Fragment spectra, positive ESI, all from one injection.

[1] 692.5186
57.0704 0.14 [C4H9+]
58.0657 0.34 [C3H8N+]
67.0545 0.11 [C5H7+]
69.0702 0.18 [C5H9+]
71.0858 0.10 [C5H11+]
74.0967 0.09 [C4H12N+]
81.0700 0.37 [C6H9+]
83.0857 0.19 [C6H11+]
85.0649 0.10 [C5H9O+]
85.1013 0.07 [C6H13+]
95.0855 0.39 [C7H11+]
96.0889 0.10
97.1012 0.12 [C7H13+]
109.1009 0.17 [C8H13+]
111.1164 0.10 [C8H15+]
121.1009 0.09 [C9H13+]
123.1165 0.14 [C9H15+]
135.1162 0.07 [C10H15+]
137.1317 0.08 [C10H17+]
147.1160 0.10 [C11H15+]
165.1265 0.10 [C11H17O+]
184.0725 0.13 [C5H15NO4P+]
311.2559 0.08
346.1772 0.13 [C16H29NO5P+]
535.4308 0.13
536.4349 0.14
537.4398 1.00 [C32H59NO5+•]
551.5054 0.33
Ion formula C37H75NO8P+; adduct and structure open. Class: Glycerophospholipids. Confidence 0.99. Eluted at 26.5 min.

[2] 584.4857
57.0704 0.04
69.0701 0.05 [C5H9+]
71.0857 0.03
76.0396 1.00 [C2H6NO2+]
81.0700 0.12 [C6H9+]
83.0855 0.11 [C6H11+]
93.0699 0.03
95.0853 0.11 [C7H11+]
97.1011 0.11 [C7H13+]
109.1011 0.05 [C8H13+]
111.1166 0.04 [C8H15+]
121.1009 0.13 [C9H13+]
123.1166 0.05 [C9H15+]
135.1161 0.13 [C10H15+]
149.1322 0.04
163.1471 0.05 [C12H19+]
219.2099 0.12 [C16H27+]
237.2202 0.13 [C16H29O+]
250.2513 0.05
254.2461 0.05
294.2774 0.25
312.2515 0.38
312.2883 0.39 [C19H38NO2+]
332.2216 0.03
333.2258 0.05 [C17H33O6+]
334.2200 0.05
548.4992 0.10
566.5131 0.24
Ion C34H66NO6+, likely [M+H]+ of C34H65NO6; structure open. Class: Carboxylic acids and derivatives. Confidence 0.92. Eluted at 26.3 min.

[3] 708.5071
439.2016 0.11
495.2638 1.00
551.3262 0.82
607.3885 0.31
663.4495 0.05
No annotation. Eluted at 26.4 min.

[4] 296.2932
55.0546 0.20 [C4H7+]
57.0704 0.34 [C4H9+]
59.0497 1.00 [C3H7O+]
69.0703 0.65 [C5H9+]
71.0860 0.31 [C5H11+]
81.0700 0.33 [C6H9+]
83.0857 0.80 [C6H11+]
85.1012 0.18 [C6H13+]
95.0854 0.49 [C7H11+]
97.0648 0.19 [C6H9O+]
97.1012 0.76 [C7H13+]
100.0757 0.33 [C5H10NO+]
109.1009 0.39 [C8H13+]
111.0805 0.19 [C7H11O+]
111.1166 0.38 [C8H15+]
114.0914 0.36 [C6H12NO+]
117.0907 0.36
121.1008 0.25 [C9H13+]
123.1165 0.20 [C9H15+]
125.0956 0.17 [C8H13O+]
125.1321 0.19 [C9H17+]
128.1067 0.21 [C7H14NO+]
135.1161 0.37 [C10H15+]
149.1314 0.37 [C11H17+]
163.1477 0.18
261.2562 0.62
279.2663 0.37
296.2938 0.88 [C19H38NO+ precursor]
Ion formula C19H38NO+; adduct and structure open. Class: Fatty Acyls. Confidence 1.00. Eluted at 26.9 min.

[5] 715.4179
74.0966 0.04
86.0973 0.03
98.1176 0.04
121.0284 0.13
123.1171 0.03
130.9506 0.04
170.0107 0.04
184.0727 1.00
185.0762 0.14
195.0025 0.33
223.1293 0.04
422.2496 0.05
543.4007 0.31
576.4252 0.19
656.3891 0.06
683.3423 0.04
Not annotated. Eluted at 25.9 min.

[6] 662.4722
57.0704 0.10 [C4H9+]
67.0547 0.19 [C5H7+]
69.0703 0.19 [C5H9+]
71.0495 0.07 [C4H7O+]
71.0859 0.11 [C5H11+]
81.0701 0.42 [C6H9+]
83.0859 0.17 [C6H11+]
85.0650 0.15 [C5H9O+]
95.0856 0.49 [C7H11+]
97.1014 0.16 [C7H13+]
107.0854 0.06 [C8H11+]
109.1011 0.19 [C8H13+]
111.1167 0.08 [C8H15+]
121.1008 0.15 [C9H13+]
123.1165 0.17 [C9H15+]
135.1163 0.12 [C10H15+]
137.1317 0.08 [C10H17+]
147.1159 0.15 [C11H15+]
149.1319 0.07 [C11H17+]
165.1268 0.15 [C11H17O+]
183.1375 0.08 [C11H19O2+]
184.0727 0.18 [C5H15NO4P+]
208.1688 0.11 [C13H22NO+]
265.2512 0.13 [C18H33O+]
339.2867 0.08
380.1798 0.06
521.4099 1.00 [C32H58O3P+]
575.4465 0.12
Ion formula C35H69NO8P+; adduct and structure open. Class: Glycerophospholipids. Confidence 0.97. Eluted at 26.8 min.

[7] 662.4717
57.0703 0.20 [C4H9+]
67.0546 0.23 [C5H7+]
69.0703 0.32 [C5H9+]
71.0493 0.10 [C4H7O+]
71.0858 0.12 [C5H11+]
81.0701 0.51 [C6H9+]
83.0857 0.30 [C6H11+]
85.0648 0.19 [C5H9O+]
85.1013 0.09 [C6H13+]
95.0856 0.62 [C7H11+]
97.1010 0.26 [C7H13+]
109.1010 0.30 [C8H13+]
111.1165 0.14 [C8H15+]
121.1009 0.24 [C9H13+]
123.1166 0.23 [C9H15+]
135.1162 0.19 [C10H15+]
137.1319 0.11 [C10H17+]
147.1161 0.22 [C11H15+]
149.1318 0.15 [C11H17+]
151.1471 0.08 [C11H19+]
165.1258 0.14
183.1369 0.12 [C11H19O2+]
184.0725 0.37 [C5H15NO4P+]
208.1686 0.13 [C13H22NO+]
265.2514 0.15 [C18H33O+]
318.3145 0.10 [C22H40N+]
380.1807 0.11
521.4206 1.00 [C32H57O5+]
Ion formula C35H69NO8P+; adduct and structure open. Class: Glycerophospholipids. Confidence 0.97. Eluted at 26.4 min.

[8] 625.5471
69.0702 0.02
70.0655 0.16 [C4H8N+]
81.0700 0.04
83.0857 0.03
84.0809 0.98 [C5H10N+]
95.0855 0.05 [C7H11+]
97.1012 0.04 [C7H13+]
101.1074 0.03
109.1009 0.03
115.0863 0.50 [C5H11N2O+]
116.0704 0.03
121.1007 0.02
123.1164 0.03
129.1018 1.00 [C6H13N2O+]
130.0858 0.19 [C6H12NO2+]
135.1165 0.02
147.1121 0.23 [C6H15N2O2+]
155.0808 0.05 [C7H11N2O2+]
173.0916 0.04 [C7H13N2O3+]
308.2926 0.11
320.2927 0.07
347.3040 0.11
365.3145 0.28 [C22H41N2O2+]
366.2982 0.09
371.3252 0.13 [C21H43N2O3+]
383.3250 0.66 [C22H43N2O3+]
401.3352 0.27 [C22H45N2O4+]
625.5484 0.18 [C37H73N2O5+ precursor]
Ion C37H73N2O5+, likely [M+H]+ of C37H72N2O5; structure open. Class: Carboxylic acids and derivatives. Confidence 1.00. Eluted at 26.7 min.

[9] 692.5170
57.0704 0.08 [C4H9+]
58.0656 0.27 [C3H8N+]
67.0545 0.15 [C5H7+]
69.0703 0.15 [C5H9+]
71.0494 0.08 [C4H7O+]
71.0858 0.10 [C5H11+]
81.0701 0.38 [C6H9+]
82.0734 0.10
83.0858 0.17 [C6H11+]
85.0649 0.15 [C5H9O+]
85.1012 0.07 [C6H13+]
95.0856 0.40 [C7H11+]
96.0890 0.08
97.1012 0.20 [C7H13+]
109.1011 0.16 [C8H13+]
111.1166 0.08 [C8H15+]
121.1010 0.07 [C9H13+]
123.1163 0.14 [C9H15+]
135.1164 0.08 [C10H15+]
137.1321 0.08 [C10H17+]
147.1161 0.10 [C11H15+]
148.1195 0.10
184.0728 0.16 [C5H15NO4P+]
346.1801 0.12
535.4318 0.10
536.4359 0.23
537.4398 1.00 [C32H59NO5+•]
551.5029 0.40 [C35H67O4+]
Ion formula C37H75NO8P+; adduct and structure open. Class: Glycerophospholipids. Confidence 0.99. Eluted at 26.9 min.

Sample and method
Organism or sample type: Aquimarina amphilecti
Instrument: Q Exactive Plus
Preparation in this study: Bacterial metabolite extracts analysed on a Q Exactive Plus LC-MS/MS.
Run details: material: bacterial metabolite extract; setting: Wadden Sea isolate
Title: microbeMASST submission MPI Bremen
Keywords: Bacteria, Metabolite extract
